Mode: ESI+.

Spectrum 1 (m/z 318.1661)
70.0657 28% = C4H8N+, 72.0813 24% = C4H10N+, 84.0447 10% = C4H6NO+, 86.0969 76% = C5H12N+, 88.0396 10% = C3H6NO2+, 102.0551 8% = C4H8NO2+, 120.0805 43% = C8H10N+, 130.0495 9% = C5H8NO3+, 141.0655 44% = C6H9N2O2+, 143.1181 13% = C7H15N2O+, 158.0925 31% = C6H12N3O2+, 159.0766 33% = C6H11N2O3+, 159.1111 10%, 173.1283 52% = C8H17N2O2+, 197.0922 13% = C9H13N2O3+, 201.1233 100% = C9H17N2O3+, 263.1032 8%, 264.1047 9%.
Assignment: Likely formula C13H23N3O6 ([M+H]+, ion C13H24N3O6+). Observed at 128 s.

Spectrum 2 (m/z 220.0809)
70.0656 41% = C4H8N+, 72.0448 6% = C3H6NO+, 90.0552 35% = C3H8NO2+, 116.0341 8% = C4H6NO3+, 116.0705 9% = C5H10NO2+, 124.0756 4%, 136.0614 5%, 138.0545 5% = C7H8NO2+, 139.0749 12%, 156.0650 100% = C7H10NO3+, 157.0682 5%, 167.0699 7%, 174.0753 7% = C7H12NO4+, 184.0599 95% = C8H10NO4+, 184.0954 15%, 185.0630 5%, 202.0704 33% = C8H12NO5+, 202.1067 20%.
Assignment: Likely formula C8H13NO6 ([M+H]+, ion C8H14NO6+). Observed at 132 s.

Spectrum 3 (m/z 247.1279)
70.0656 13% = C4H8N+, 72.0814 11% = C4H10N+, 85.0288 100% = C4H5O2+, 86.0966 58% = C5H12N+, 88.0399 11% = C3H6NO2+, 98.9845 77%, 114.0914 11% = C6H12NO+, 116.0709 11% = C5H10NO2+, 119.0491 39% = C8H7O+, 132.1017 26% = C6H14NO2+, 134.0811 8% = C5H12NO3+, 141.1024 11% = C7H13N2O+, 154.9413 9%, 166.0864 11% = C9H12NO2+, 173.0208 23%, 187.0964 36% = C9H15O4+, 200.0911 10% = C9H14NO4+, 201.1217 9%.
Assignment: Likely formula C10H18N2O5 ([M+H]+, ion C10H19N2O5+). Observed at 129 s.

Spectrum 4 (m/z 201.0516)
69.0341 8% = C4H5O+, 70.0657 6%, 83.0496 3%, 85.0288 2%, 98.9844 100% = H4O4P+, 111.0442 2%, 127.0153 28% = C2H8O4P+, 129.0546 2%, 137.0592 2%, 138.0910 3%, 147.0648 4%, 155.0699 3%, 156.0651 10%, 184.0600 9%.
Assignment: Likely formula C5H13O6P ([M+H]+, ion C5H14O6P+). Observed at 139 s.
Ranked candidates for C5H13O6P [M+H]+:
  1,3-dihydroxypropan-2-yl ethyl hydrogen phosphate, CCOP(=O)(O)OC(CO)CO (28%)
  2,3-dihydroxypropyl ethyl hydrogen phosphate, CCOP(=O)(O)OCC(O)CO (21%)
  none of these (51%)

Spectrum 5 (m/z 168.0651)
79.0546 6% = C6H7+, 81.0704 7% = C6H9+, 89.0600 13%, 93.0700 8% = C7H9+, 94.0654 9% = C6H8N+, 95.0495 6% = C6H7O+, 107.0856 16%, 109.0647 7% = C7H9O+, 120.0807 10%, 121.0841 30%, 122.0599 100% = C7H8NO+, 123.0441 7% = C7H7O2+, 123.0633 6%, 123.1168 8%, 140.0702 8% = C7H10NO2+, 150.0544 17% = C8H8NO2+, 151.0968 6%, 168.0644 10% = precursor.
Assignment: Composition C8H10NO3+; not identified further. Observed at 136 s.
Ranked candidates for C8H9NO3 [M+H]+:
  Pyridoxal, Cc1ncc(CO)c(C=O)c1O (8%)
  3-hydroxy-2-(1,3-oxazol-4-ylmethylidene)butanal, CC(O)C(C=O)=Cc1cocn1 (4%)
  none of these (88%)

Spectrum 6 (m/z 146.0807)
58.0658 80% = C3H8N+, 59.0497 2%, 69.0341 3%, 83.0496 4% = C5H7O+, 84.0448 10% = C4H6NO+, 85.0285 3%, 86.0967 2%, 100.0759 5% = C5H10NO+, 100.1122 30%, 104.0707 100% = C4H10NO2+, 105.0743 3%, 111.0439 3%, 128.0704 2%, 129.0185 3%, 130.0496 10% = C5H8NO3+, 146.0805 2% = precursor.
Assignment: Likely formula C6H11NO3 ([M+H]+, ion C6H12NO3+). Likely class: Carboxylic acids and derivatives. Observed at 139 s.
Ranked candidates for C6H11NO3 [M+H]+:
  2-acetamidobutanoic acid, CCC(NC(C)=O)C(=O)O (40%)
  none of these (60%)

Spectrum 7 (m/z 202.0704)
58.0657 5% = C3H8N+, 70.0657 63% = C4H8N+, 72.0812 5% = C4H10N+, 81.0703 6% = C6H9+, 84.0449 5% = C4H6NO+, 86.0968 27% = C5H12N+, 107.0493 11% = C7H7O+, 111.0441 11% = C6H7O2+, 114.0551 12% = C5H8NO2+, 116.0705 6% = C5H10NO2+, 132.1019 15%, 138.0545 11% = C7H8NO2+, 139.0745 9%, 156.0652 100% = C7H10NO3+, 157.0491 11% = C7H9O4+, 167.1064 10%, 184.0602 88% = C8H10NO4+, 202.0695 30% = precursor.
Assignment: Likely formula C8H11NO5 ([M+H]+, ion C8H12NO5+). Observed at 126 s.
Ranked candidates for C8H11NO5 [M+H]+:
  1-(2-carboxyacetyl)pyrrolidine-2-carboxylic acid, O=C(O)CC(=O)N1CCCC1C(=O)O (26%)
  none of these (74%)

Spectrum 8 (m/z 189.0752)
57.0341 9% = C3H5O+, 79.0547 10% = C6H7+, 87.0444 100% = C4H7O2+, 93.0703 10% = C7H9+, 97.0652 11% = C6H9O+, 98.9844 17%, 107.0494 9% = C7H7O+, 111.0441 9% = C6H7O2+, 115.0390 51% = C5H7O3+, 125.0594 19% = C7H9O2+, 141.0543 24% = C7H9O3+, 143.0704 11% = C7H11O3+, 149.0229 33%, 153.0546 9% = C8H9O3+, 153.0912 9%, 170.9134 56%, 171.0651 12% = C8H11O4+, 189.0757 31% = precursor.
Assignment: Composition C8H13O5+; not identified further. Observed at 138 s.

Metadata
The study covers: Bacteria, Fungi
Instrument: Q Exactive Plus
Sample metadata: setting: high humidity chamber (94% relative humidity); material: building material coupon swab
Study: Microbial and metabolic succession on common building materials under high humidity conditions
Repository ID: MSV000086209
